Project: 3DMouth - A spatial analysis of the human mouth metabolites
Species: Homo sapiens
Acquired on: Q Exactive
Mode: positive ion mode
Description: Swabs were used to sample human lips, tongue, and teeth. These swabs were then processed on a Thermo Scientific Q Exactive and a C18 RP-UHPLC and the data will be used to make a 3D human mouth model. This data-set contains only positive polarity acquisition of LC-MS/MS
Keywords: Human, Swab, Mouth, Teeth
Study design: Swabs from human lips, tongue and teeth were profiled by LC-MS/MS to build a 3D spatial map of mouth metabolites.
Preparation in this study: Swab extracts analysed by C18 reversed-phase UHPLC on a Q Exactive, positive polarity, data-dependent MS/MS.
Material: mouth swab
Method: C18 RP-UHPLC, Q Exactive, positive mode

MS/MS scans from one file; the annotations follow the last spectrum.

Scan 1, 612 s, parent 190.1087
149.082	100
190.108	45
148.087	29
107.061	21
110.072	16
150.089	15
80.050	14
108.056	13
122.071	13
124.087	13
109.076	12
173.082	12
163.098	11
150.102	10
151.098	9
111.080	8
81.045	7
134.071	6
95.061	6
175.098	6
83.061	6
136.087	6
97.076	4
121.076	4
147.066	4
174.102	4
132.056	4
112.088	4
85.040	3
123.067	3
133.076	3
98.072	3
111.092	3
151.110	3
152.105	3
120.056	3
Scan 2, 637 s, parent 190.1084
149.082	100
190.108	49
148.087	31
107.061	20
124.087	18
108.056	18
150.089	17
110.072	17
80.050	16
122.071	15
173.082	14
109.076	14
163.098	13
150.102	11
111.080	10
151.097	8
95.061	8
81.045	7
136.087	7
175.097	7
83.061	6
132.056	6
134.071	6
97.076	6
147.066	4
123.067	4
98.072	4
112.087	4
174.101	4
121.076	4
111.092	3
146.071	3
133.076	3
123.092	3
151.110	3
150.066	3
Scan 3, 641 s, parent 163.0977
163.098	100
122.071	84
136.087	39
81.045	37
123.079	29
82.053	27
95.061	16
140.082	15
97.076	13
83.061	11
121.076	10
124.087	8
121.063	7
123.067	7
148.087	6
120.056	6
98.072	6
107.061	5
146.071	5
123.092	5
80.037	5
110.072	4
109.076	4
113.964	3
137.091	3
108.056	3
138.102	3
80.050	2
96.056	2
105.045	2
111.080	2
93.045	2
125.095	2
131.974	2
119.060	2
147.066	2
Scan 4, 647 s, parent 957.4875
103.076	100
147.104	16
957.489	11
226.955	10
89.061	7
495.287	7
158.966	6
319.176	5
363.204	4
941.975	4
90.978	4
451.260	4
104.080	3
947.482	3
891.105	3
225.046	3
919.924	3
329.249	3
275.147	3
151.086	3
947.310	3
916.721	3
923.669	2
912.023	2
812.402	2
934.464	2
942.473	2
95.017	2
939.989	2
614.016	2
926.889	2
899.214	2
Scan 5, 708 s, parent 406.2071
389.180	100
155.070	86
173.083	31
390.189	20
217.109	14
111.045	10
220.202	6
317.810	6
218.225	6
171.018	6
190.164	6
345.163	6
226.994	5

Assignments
1 (190.1087): Main product ions: 149.082 C7H9N4+, 148.087 C8H10N3+, 107.061 C6H7N2+. Composition C9H12N5+; not identified further. (p = 0.97)
2 (190.1084): Composition C9H12N5+; not identified further.
3 (163.0977): Composition C8H11N4+; not identified further. (p = 1.00)
4 (957.4875): No confident match or formula.
5 (406.2071): Composition C18H32NO9+; not identified further. Class: Carboxylic acids and derivatives.
